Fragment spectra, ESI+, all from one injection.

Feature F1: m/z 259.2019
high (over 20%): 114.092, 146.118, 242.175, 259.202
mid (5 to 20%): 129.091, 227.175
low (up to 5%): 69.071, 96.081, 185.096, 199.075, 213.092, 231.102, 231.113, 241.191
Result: C13H27N2O3+; most likely C13H26N2O3 as [M+H]+. No structure assigned. Eluted at 5.2 min.
Ranked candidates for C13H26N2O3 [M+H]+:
  methyl 6-(6-aminohexanoylamino)hexanoate, COC(=O)CCCCCNC(=O)CCCCCN (in silico) (0.21)
  other (0.79)
Peak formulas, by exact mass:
  69.071 = C5H9+ (C8H18N2O3 lost)
  114.092 = C6H12NO+ (C7H15NO2 lost)
  129.091 = C7H13O2+ (C6H14N2O lost)
  146.118 = C7H16NO2+ (C6H11NO lost)
  227.175 = C12H23N2O2+ (CH4O lost)
  242.175 = C13H24NO3+ (NH3 lost)
  259.202 = C13H27N2O3+ precursor

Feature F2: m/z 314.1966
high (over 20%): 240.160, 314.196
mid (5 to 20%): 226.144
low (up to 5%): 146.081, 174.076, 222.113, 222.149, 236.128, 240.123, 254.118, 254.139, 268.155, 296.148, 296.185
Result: Tentative composition C16H28NO5+. Eluted at 4.9 min.
Ranked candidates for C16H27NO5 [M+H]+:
  diethyl 2-acetamido-2-hept-6-enylpropanedioate, C=CCCCCCC(NC(C)=O)(C(=O)OCC)C(=O)OCC (0.08)
  diethyl 2-acetamido-2-(cyclohexylmethyl)propanedioate, CCOC(=O)C(CC1CCCCC1)(NC(C)=O)C(=O)OCC (0.07)
  diethyl 2-acetamido-2-(5-methylhex-4-enyl)propanedioate, CCOC(=O)C(CCCC=C(C)C)(NC(C)=O)C(=O)OCC (0.07)
  other (0.78)
Peak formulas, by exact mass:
  146.081 = C6H12NO3+ (C10H16O2 lost)
  174.076 = C7H12NO4+ (C9H16O lost)
  226.144 = C12H20NO3+ (C4H8O2 lost)
  236.128 = C13H18NO3+ (C3H10O2 lost)
  240.160 = C13H22NO3+ (C3H6O2 lost)
  296.185 = C16H26NO4+ (H2O lost)
  314.196 = C16H28NO5+ precursor

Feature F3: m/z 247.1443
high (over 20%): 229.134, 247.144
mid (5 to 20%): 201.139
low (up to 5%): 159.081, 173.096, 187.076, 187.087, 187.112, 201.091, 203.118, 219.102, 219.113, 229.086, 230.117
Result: The ion is C14H19N2O2+. Eluted at 5.0 min.
Peak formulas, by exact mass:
  159.081 = C11H11O+ (C3H8N2O lost)
  173.096 = C12H13O+ (C2H6N2O lost)
  187.076 = C12H11O2+ (C2H8N2 lost)
  187.087 = C11H11N2O+ (C3H8O lost)
  187.112 = C13H15O+ (CH4N2O lost)
  201.091 = C13H13O2+ (CH6N2 lost)
  201.139 = C13H17N2+ (CH2O2 lost)
  203.118 = C12H15N2O+ (C2H4O lost)
  219.113 = C12H15N2O2+ (C2H4 lost)
  229.134 = C14H17N2O+ (H2O lost)
  230.117 = C14H16NO2+ (NH3 lost)
  247.144 = C14H19N2O2+ precursor

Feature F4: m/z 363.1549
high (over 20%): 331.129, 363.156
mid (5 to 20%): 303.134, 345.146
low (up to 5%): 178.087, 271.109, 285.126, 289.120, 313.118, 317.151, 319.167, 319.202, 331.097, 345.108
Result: Precursor ion composition C18H23N2O6+; no structure assigned. Eluted at 4.8 min.
Peak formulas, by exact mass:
  178.087 = C10H12NO2+ (C8H11NO4 lost)
  271.109 = C15H15N2O3+ (C3H8O3 lost)
  303.134 = C16H19N2O4+ (C2H4O2 lost)
  313.118 = C17H17N2O4+ (CH6O2 lost)
  317.151 = C17H21N2O4+ (CH2O2 lost)
  319.167 = C17H23N2O4+ (CO2 lost)
  331.129 = C17H19N2O5+ (CH4O lost)
  345.146 = C18H21N2O5+ (H2O lost)
  363.156 = C18H23N2O6+ precursor

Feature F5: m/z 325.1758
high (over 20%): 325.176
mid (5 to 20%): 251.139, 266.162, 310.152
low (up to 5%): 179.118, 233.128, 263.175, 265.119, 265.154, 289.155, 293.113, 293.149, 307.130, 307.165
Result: C16H25N2O5+; most likely C16H24N2O5 as [M+H]+. No structure assigned. Eluted at 5.3 min.
Ranked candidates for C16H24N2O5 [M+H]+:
  COC1=C(NC2=CCCCC2)CC(O)(CO)CC1=NCC(=O)O (in silico) (0.15)
  other (0.85)
Peak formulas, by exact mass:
  179.118 = C10H15N2O+ (C6H10O4 lost)
  233.128 = C13H17N2O2+ (C3H8O3 lost)
  251.139 = C13H19N2O3+ (C3H6O2 lost)
  263.175 = C15H23N2O2+ (CH2O3 lost)
  265.119 = C13H17N2O4+ (C3H8O lost)
  265.154 = C14H21N2O3+ (C2H4O2 lost)
  266.162 = C14H22N2O3+•
  289.155 = C16H21N2O3+ (2 H2O lost)
  293.149 = C15H21N2O4+ (CH4O lost)
  307.165 = C16H23N2O4+ (H2O lost)
  310.152 = C15H22N2O5+•
  325.176 = C16H25N2O5+ precursor

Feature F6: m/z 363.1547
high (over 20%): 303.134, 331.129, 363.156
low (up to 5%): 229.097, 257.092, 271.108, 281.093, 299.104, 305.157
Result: C18H23N2O6+; most likely C18H22N2O6 as [M+H]+. No structure assigned. Eluted at 5.2 min.
Peak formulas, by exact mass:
  303.134 = C16H19N2O4+ (C2H4O2 lost)
  331.129 = C17H19N2O5+ (CH4O lost)
  363.156 = C18H23N2O6+ precursor

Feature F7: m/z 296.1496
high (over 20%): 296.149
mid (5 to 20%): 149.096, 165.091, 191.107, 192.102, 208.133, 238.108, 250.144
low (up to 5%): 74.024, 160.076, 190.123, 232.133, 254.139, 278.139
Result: C15H22NO5+; most likely C15H21NO5 as [M+H]+. No structure assigned. Eluted at 5.0 min.
Peak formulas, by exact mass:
  74.024 = C2H4NO2+
  149.096 = C10H13O+ (C5H9NO4 lost)
  160.076 = C10H10NO+ (C5H12O4 lost)
  165.091 = C10H13O2+ (C5H9NO3 lost)
  190.123 = C12H16NO+ (C3H6O4 lost)
  191.107 = C12H15O2+ (C3H7NO3 lost)
  192.102 = C11H14NO2+ (C4H8O3 lost)
  208.133 = C12H18NO2+ (C3H4O3 lost)
  232.133 = C14H18NO2+ (CH2O2 + H2O lost)
  238.108 = C12H16NO4+ (C3H6O lost)
  250.144 = C14H20NO3+ (CH2O2 lost)
  254.139 = C13H20NO4+ (C2H2O lost)
  278.139 = C15H20NO4+ (H2O lost)
  296.149 = C15H22NO5+ precursor

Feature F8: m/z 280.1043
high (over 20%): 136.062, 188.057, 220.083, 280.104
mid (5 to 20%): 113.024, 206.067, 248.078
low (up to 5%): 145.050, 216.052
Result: C11H14N5O4+; most likely C11H13N5O4 as [M+H]+. No structure assigned. Class: Carboxylic acids and derivatives. Eluted at 4.9 min.
Ranked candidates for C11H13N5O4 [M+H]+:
  COC(=O)CC(Nc1ncnc2nc[nH]c12)C(=O)OC (in silico) (0.17)
  other (0.83)
Peak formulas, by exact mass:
  113.024 = C5H5O3+ (C6H9N5O lost)
  136.062 = C5H6N5+ (C6H8O4 lost)
  188.057 = C8H6N5O+ (C3H8O3 lost)
  206.067 = C8H8N5O2+ (C3H6O2 lost)
  220.083 = C9H10N5O2+ (C2H4O2 lost)
  248.078 = C10H10N5O3+ (CH4O lost)
  280.104 = C11H14N5O4+ precursor

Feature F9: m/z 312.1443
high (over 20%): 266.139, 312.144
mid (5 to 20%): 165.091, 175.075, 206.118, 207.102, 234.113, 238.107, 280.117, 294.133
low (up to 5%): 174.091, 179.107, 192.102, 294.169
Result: C15H22NO6+; most likely C15H21NO6 as [M+H]+. No structure assigned. Eluted at 5.4 min.
Ranked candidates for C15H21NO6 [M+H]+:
  Domoic acid, CC(=CC=CC(C)C(=O)O)C1CNC(C(=O)O)C1CC(=O)O (0.21)
  other (0.79)
Peak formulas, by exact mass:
  165.091 = C10H13O2+ (C5H9NO4 lost)
  174.091 = C11H12NO+ (C4H10O5 lost)
  175.075 = C11H11O2+ (C4H11NO4 lost)
  179.107 = C11H15O2+ (C4H7NO4 lost)
  192.102 = C11H14NO2+ (C4H8O4 lost)
  206.118 = C12H16NO2+ (C3H6O4 lost)
  207.102 = C12H15O3+ (C3H7NO3 lost)
  234.113 = C13H16NO3+ (C2H6O3 lost)
  238.107 = C12H16NO4+ (C3H6O2 lost)
  266.139 = C14H20NO4+ (CH2O2 lost)
  280.117 = C14H18NO5+ (CH4O lost)
  312.144 = C15H22NO6+ precursor

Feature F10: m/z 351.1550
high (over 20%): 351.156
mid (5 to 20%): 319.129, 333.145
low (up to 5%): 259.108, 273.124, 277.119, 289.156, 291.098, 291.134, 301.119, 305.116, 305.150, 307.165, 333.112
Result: Tentative composition C17H23N2O6+. Eluted at 4.8 min.
Peak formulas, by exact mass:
  259.108 = C14H15N2O3+ (C3H8O3 lost)
  273.124 = C15H17N2O3+ (C2H6O3 lost)
  277.119 = C14H17N2O4+ (C3H6O2 lost)
  289.156 = C16H21N2O3+ (CH2O3 lost)
  291.098 = C14H15N2O5+ (C3H8O lost)
  291.134 = C15H19N2O4+ (C2H4O2 lost)
  301.119 = C16H17N2O4+ (CH6O2 lost)
  305.150 = C16H21N2O4+ (CH2O2 lost)
  307.165 = C16H23N2O4+ (CO2 lost)
  319.129 = C16H19N2O5+ (CH4O lost)
  333.145 = C17H21N2O5+ (H2O lost)
  351.156 = C17H23N2O6+ precursor

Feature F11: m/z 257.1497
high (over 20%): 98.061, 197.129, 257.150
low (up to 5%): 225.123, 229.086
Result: The ion is C12H21N2O4+. Class: Carboxylic acids and derivatives. Eluted at 5.2 min.
Peak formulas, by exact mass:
  98.061 = C5H8NO+ (C7H13NO3 lost)
  197.129 = C10H17N2O2+ (C2H4O2 lost)
  225.123 = C11H17N2O3+ (CH4O lost)
  257.150 = C12H21N2O4+ precursor

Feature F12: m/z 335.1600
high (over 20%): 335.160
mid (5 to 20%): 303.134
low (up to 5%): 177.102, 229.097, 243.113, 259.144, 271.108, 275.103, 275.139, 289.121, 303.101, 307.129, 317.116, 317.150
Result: The ion is C17H23N2O5+. Eluted at 5.4 min.
Peak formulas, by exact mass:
  177.102 = C10H13N2O+ (C7H10O4 lost)
  229.097 = C13H13N2O2+ (C4H10O3 lost)
  243.113 = C14H15N2O2+ (C3H8O3 lost)
  259.144 = C15H19N2O2+ (C2H4O3 lost)
  271.108 = C15H15N2O3+ (C2H8O2 lost)
  275.103 = C14H15N2O4+ (C3H8O lost)
  275.139 = C15H19N2O3+ (C2H4O2 lost)
  303.134 = C16H19N2O4+ (CH4O lost)
  307.129 = C15H19N2O5+ (C2H4 lost)
  317.150 = C17H21N2O4+ (H2O lost)
  335.160 = C17H23N2O5+ precursor

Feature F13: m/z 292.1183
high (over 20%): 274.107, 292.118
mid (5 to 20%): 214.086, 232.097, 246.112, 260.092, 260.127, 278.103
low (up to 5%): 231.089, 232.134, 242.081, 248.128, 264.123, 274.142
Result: The ion is C15H18NO5+. Eluted at 4.8 min.
Peak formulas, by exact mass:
  214.086 = C13H12NO2+ (C2H6O3 lost)
  232.097 = C13H14NO3+ (C2H4O2 lost)
  242.081 = C14H12NO3+ (CH6O2 lost)
  246.112 = C14H16NO3+ (CH2O2 lost)
  248.128 = C14H18NO3+ (CO2 lost)
  260.092 = C14H14NO4+ (CH4O lost)
  264.123 = C14H18NO4+ (CO lost)
  274.107 = C15H16NO4+ (H2O lost)
  278.103 = C14H16NO5+ (CH2 lost)
  292.118 = C15H18NO5+ precursor

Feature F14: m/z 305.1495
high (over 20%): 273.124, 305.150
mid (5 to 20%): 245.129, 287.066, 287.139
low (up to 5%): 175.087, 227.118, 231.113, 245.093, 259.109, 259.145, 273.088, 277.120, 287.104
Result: The ion is C16H21N2O4+. Eluted at 5.1 min.
Peak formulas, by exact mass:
  175.087 = C10H11N2O+ (C6H10O3 lost)
  227.118 = C14H15N2O+ (C2H6O3 lost)
  231.113 = C13H15N2O2+ (C3H6O2 lost)
  245.093 = C13H13N2O3+ (C3H8O lost)
  245.129 = C14H17N2O2+ (C2H4O2 lost)
  259.145 = C15H19N2O2+ (CH2O2 lost)
  273.124 = C15H17N2O3+ (CH4O lost)
  277.120 = C14H17N2O4+ (C2H4 lost)
  287.139 = C16H19N2O3+ (H2O lost)
  305.150 = C16H21N2O4+ precursor

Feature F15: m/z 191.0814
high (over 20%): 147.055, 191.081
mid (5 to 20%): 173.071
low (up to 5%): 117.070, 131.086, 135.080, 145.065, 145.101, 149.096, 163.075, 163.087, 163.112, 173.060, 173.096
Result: The ion is C10H11N2O2+. Eluted at 5.4 min.
Peak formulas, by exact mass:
  135.080 = C9H11O+ (CN2O lost)
  147.055 = C8H7N2O+ (C2H4O lost)
  163.087 = C9H11N2O+ (CO lost)
  173.071 = C10H9N2O+ (H2O lost)
  191.081 = C10H11N2O2+ precursor

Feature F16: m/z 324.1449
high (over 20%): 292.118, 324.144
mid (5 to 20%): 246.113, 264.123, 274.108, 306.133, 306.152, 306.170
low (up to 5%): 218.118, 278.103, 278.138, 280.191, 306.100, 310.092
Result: C16H22NO6+; most likely C16H21NO6 as [M+H]+. No structure assigned. Eluted at 4.9 min.
Peak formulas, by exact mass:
  218.118 = C13H16NO2+ (C3H6O4 lost)
  246.113 = C14H16NO3+ (C2H6O3 lost)
  264.123 = C14H18NO4+ (C2H4O2 lost)
  274.108 = C15H16NO4+ (CH6O2 lost)
  278.103 = C14H16NO5+ (C2H6O lost)
  292.118 = C15H18NO5+ (CH4O lost)
  306.133 = C16H20NO5+ (H2O lost)
  324.144 = C16H22NO6+ precursor

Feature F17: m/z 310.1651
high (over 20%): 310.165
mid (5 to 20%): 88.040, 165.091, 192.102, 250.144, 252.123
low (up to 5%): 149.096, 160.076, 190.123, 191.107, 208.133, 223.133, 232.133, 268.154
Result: The ion is C16H24NO5+. Eluted at 5.0 min.
Peak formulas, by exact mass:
  88.040 = C3H6NO2+
  149.096 = C10H13O+ (C6H11NO4 lost)
  160.076 = C10H10NO+ (C6H14O4 lost)
  165.091 = C10H13O2+ (C6H11NO3 lost)
  190.123 = C12H16NO+ (C4H8O4 lost)
  191.107 = C12H15O2+ (C4H9NO3 lost)
  192.102 = C11H14NO2+ (C5H10O3 lost)
  208.133 = C12H18NO2+ (C4H6O3 lost)
  223.133 = C13H19O3+ (C3H5NO2 lost)
  232.133 = C14H18NO2+ (C2H6O3 lost)
  250.144 = C14H20NO3+ (C2H4O2 lost)
  252.123 = C13H18NO4+ (C3H6O lost)
  268.154 = C14H22NO4+ (C2H2O lost)
  310.165 = C16H24NO5+ precursor

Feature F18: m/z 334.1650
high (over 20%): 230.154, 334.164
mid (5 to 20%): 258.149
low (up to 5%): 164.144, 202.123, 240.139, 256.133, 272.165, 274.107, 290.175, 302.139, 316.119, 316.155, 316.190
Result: C18H24NO5+; most likely C18H23NO5 as [M+H]+. No structure assigned. Eluted at 5.1 min.
Peak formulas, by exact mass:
  164.144 = C11H18N+ (C7H6O5 lost)
  202.123 = C13H16NO+ (C5H8O4 lost)
  230.154 = C15H20NO+ (C3H4O4 lost)
  240.139 = C16H18NO+ (C2H6O4 lost)
  256.133 = C16H18NO2+ (C2H6O3 lost)
  258.149 = C16H20NO2+ (C2H4O3 lost)
  272.165 = C17H22NO2+ (CH2O3 lost)
  274.107 = C15H16NO4+ (C3H8O lost)
  290.175 = C17H24NO3+ (CO2 lost)
  302.139 = C17H20NO4+ (CH4O lost)
  316.155 = C18H22NO4+ (H2O lost)
  334.164 = C18H24NO5+ precursor

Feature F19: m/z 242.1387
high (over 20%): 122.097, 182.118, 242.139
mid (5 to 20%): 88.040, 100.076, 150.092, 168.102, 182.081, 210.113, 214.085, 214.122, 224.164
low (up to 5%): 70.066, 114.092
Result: C12H20NO4+; most likely C12H19NO4 as [M+H]+. No structure assigned. Eluted at 5.4 min.
Peak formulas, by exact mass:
  70.066 = C4H8N+ (C8H12O4 lost)
  88.040 = C3H6NO2+ (C9H14O2 lost)
  100.076 = C5H10NO+ (C7H10O3 lost)
  114.092 = C6H12NO+ (C6H8O3 lost)
  122.097 = C8H12N+ (C4H8O4 lost)
  150.092 = C9H12NO+ (C3H8O3 lost)
  168.102 = C9H14NO2+ (C3H6O2 lost)
  182.081 = C9H12NO3+ (C3H8O lost)
  182.118 = C10H16NO2+ (C2H4O2 lost)
  210.113 = C11H16NO3+ (CH4O lost)
  242.139 = C12H20NO4+ precursor

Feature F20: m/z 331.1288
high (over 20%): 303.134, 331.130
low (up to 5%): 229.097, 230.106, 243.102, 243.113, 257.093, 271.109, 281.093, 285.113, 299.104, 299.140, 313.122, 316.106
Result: Tentative composition C17H19N2O5+. Eluted at 5.2 min.
Peak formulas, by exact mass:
  229.097 = C13H13N2O2+ (C4H6O3 lost)
  243.102 = C15H15O3+ (C2H4N2O2 lost)
  257.093 = C14H13N2O3+ (C3H6O2 lost)
  271.109 = C15H15N2O3+ (C2H4O2 lost)
  281.093 = C16H13N2O3+ (CH6O2 lost)
  299.104 = C16H15N2O4+ (CH4O lost)
  303.134 = C16H19N2O4+ (CO lost)
  331.130 = C17H19N2O5+ precursor

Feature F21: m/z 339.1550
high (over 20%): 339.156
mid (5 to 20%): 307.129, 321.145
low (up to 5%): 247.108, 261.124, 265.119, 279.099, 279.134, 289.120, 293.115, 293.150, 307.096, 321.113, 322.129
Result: The ion is C16H23N2O6+. Another ion of the same compound would help confirm this. Eluted at 5.0 min.
Peak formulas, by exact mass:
  247.108 = C13H15N2O3+ (C3H8O3 lost)
  261.124 = C14H17N2O3+ (C2H6O3 lost)
  265.119 = C13H17N2O4+ (C3H6O2 lost)
  279.134 = C14H19N2O4+ (C2H4O2 lost)
  289.120 = C15H17N2O4+ (CH6O2 lost)
  293.150 = C15H21N2O4+ (CH2O2 lost)
  307.129 = C15H19N2O5+ (CH4O lost)
  321.145 = C16H21N2O5+ (H2O lost)
  322.129 = C16H20NO6+ (NH3 lost)
  339.156 = C16H23N2O6+ precursor

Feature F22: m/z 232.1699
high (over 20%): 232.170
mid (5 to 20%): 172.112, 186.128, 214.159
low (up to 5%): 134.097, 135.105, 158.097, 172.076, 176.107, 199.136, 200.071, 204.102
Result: C15H22NO+; most likely C15H21NO as [M+H]+. No structure assigned. Eluted at 5.2 min.
Peak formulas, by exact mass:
  134.097 = C9H12N+ (C6H10O lost)
  158.097 = C11H12N+ (C4H10O lost)
  172.112 = C12H14N+ (C3H8O lost)
  176.107 = C11H14NO+ (C4H8 lost)
  186.128 = C13H16N+ (C2H6O lost)
  214.159 = C15H20N+ (H2O lost)
  232.170 = C15H22NO+ precursor

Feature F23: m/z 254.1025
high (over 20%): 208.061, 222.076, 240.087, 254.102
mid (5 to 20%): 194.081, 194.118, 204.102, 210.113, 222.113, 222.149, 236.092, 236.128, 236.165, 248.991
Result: The ion is C12H16NO5+. Eluted at 5.1 min.
Peak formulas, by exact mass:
  194.081 = C10H12NO3+ (C2H4O2 lost)
  208.061 = C10H10NO4+ (C2H6O lost)
  210.113 = C11H16NO3+ (CO2 lost)
  222.076 = C11H12NO4+ (CH4O lost)
  236.092 = C12H14NO4+ (H2O lost)
  240.087 = C11H14NO5+ (CH2 lost)
  254.102 = C12H16NO5+ precursor

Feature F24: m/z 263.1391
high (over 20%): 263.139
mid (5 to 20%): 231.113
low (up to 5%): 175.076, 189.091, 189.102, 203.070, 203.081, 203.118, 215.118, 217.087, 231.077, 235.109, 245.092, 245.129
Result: The ion is C14H19N2O3+. Eluted at 5.2 min.
Peak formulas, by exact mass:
  175.076 = C11H11O2+ (C3H8N2O lost)
  189.091 = C12H13O2+ (C2H6N2O lost)
  189.102 = C11H13N2O+ (C3H6O2 lost)
  203.070 = C12H11O3+ (C2H8N2 lost)
  203.081 = C11H11N2O2+ (C3H8O lost)
  203.118 = C12H15N2O+ (C2H4O2 lost)
  215.118 = C13H15N2O+ (CH4O2 lost)
  217.087 = C13H13O3+ (CH6N2 lost)
  231.113 = C13H15N2O2+ (CH4O lost)
  235.109 = C12H15N2O3+ (C2H4 lost)
  245.129 = C14H17N2O2+ (H2O lost)
  263.139 = C14H19N2O3+ precursor

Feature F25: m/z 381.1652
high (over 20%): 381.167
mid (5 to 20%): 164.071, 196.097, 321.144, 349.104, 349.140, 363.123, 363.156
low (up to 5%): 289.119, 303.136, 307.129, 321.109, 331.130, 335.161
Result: The ion is C18H25N2O7+. Eluted at 5.5 min.
Peak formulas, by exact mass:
  164.071 = C9H10NO2+
  196.097 = C10H14NO3+ (C8H11NO4 lost)
  289.119 = C15H17N2O4+ (C3H8O3 lost)
  303.136 = C16H19N2O4+ (C2H6O3 lost)
  307.129 = C15H19N2O5+ (C3H6O2 lost)
  321.109 = C15H17N2O6+ (C3H8O lost)
  331.130 = C17H19N2O5+ (CH6O2 lost)
  335.161 = C17H23N2O5+ (CH2O2 lost)
  349.140 = C17H21N2O6+ (CH4O lost)
  363.156 = C18H23N2O6+ (H2O lost)
  381.167 = C18H25N2O7+ precursor

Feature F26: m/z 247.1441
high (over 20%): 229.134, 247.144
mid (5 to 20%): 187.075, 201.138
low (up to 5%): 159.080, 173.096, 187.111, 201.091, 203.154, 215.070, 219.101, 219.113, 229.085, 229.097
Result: The ion is C14H19N2O2+. Eluted at 5.4 min.
Peak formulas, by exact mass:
  159.080 = C11H11O+ (C3H8N2O lost)
  173.096 = C12H13O+ (C2H6N2O lost)
  187.075 = C12H11O2+ (C2H8N2 lost)
  187.111 = C13H15O+ (CH4N2O lost)
  201.091 = C13H13O2+ (CH6N2 lost)
  201.138 = C13H17N2+ (CH2O2 lost)
  203.154 = C13H19N2+ (CO2 lost)
  219.113 = C12H15N2O2+ (C2H4 lost)
  229.134 = C14H17N2O+ (H2O lost)
  247.144 = C14H19N2O2+ precursor

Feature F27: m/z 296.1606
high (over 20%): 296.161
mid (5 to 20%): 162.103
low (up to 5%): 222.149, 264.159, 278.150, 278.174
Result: Tentative composition C14H22N3O4+. Eluted at 5.3 min.
Peak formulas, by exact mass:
  162.103 = C9H12N3+ (C5H10O4 lost)
  222.149 = C13H20NO2+ (CH2N2O2 lost)
  278.150 = C14H20N3O3+ (H2O lost)
  296.161 = C14H22N3O4+ precursor

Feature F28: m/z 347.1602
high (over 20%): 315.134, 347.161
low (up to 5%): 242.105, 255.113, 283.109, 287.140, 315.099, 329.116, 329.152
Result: The ion is C18H23N2O5+. Eluted at 4.9 min.
Peak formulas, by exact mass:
  255.113 = C15H15N2O2+ (C3H8O3 lost)
  287.140 = C16H19N2O3+ (C2H4O2 lost)
  315.134 = C17H19N2O4+ (CH4O lost)
  347.161 = C18H23N2O5+ precursor

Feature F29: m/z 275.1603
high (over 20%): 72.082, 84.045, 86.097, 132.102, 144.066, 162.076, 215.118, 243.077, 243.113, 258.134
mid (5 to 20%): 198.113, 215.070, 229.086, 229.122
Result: C12H23N2O5+; most likely C12H22N2O5 as [M+H]+. No structure assigned. Eluted at 5.0 min.
Peak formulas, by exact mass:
  72.082 = C4H10N+
  84.045 = C4H6NO+ (C8H17NO4 lost)
  86.097 = C5H12N+ (C7H11NO5 lost)
  132.102 = C6H14NO2+ (C6H9NO3 lost)
  144.066 = C6H10NO3+ (C6H13NO2 lost)
  162.076 = C6H12NO4+ (C6H11NO lost)
  198.113 = C10H16NO3+ (C2H7NO2 lost)
  258.134 = C12H20NO5+ (NH3 lost)

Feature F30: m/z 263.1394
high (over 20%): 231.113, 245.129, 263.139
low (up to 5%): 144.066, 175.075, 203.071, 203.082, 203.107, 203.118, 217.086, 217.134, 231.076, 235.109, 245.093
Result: The ion is C14H19N2O3+. Eluted at 4.9 min.
Peak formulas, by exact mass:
  144.066 = C6H10NO3+ (C8H9N lost)
  175.075 = C11H11O2+ (C3H8N2O lost)
  203.071 = C12H11O3+ (C2H8N2 lost)
  203.082 = C11H11N2O2+ (C3H8O lost)
  203.107 = C13H15O2+ (CH4N2O lost)
  203.118 = C12H15N2O+ (C2H4O2 lost)
  217.086 = C13H13O3+ (CH6N2 lost)
  217.134 = C13H17N2O+ (CH2O2 lost)
  231.113 = C13H15N2O2+ (CH4O lost)
  245.129 = C14H17N2O2+ (H2O lost)
  263.139 = C14H19N2O3+ precursor

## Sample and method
Listed for the study as a whole: Synechococcus, environmental samples
MS platform: Orbitrap QExactive HF
Preparation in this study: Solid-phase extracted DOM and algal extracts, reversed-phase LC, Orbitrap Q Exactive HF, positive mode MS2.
Run details: material: mixture of algal extract and marine DOM
Dataset: DOM Interlab-LCMS 2021 - lab15
Accession: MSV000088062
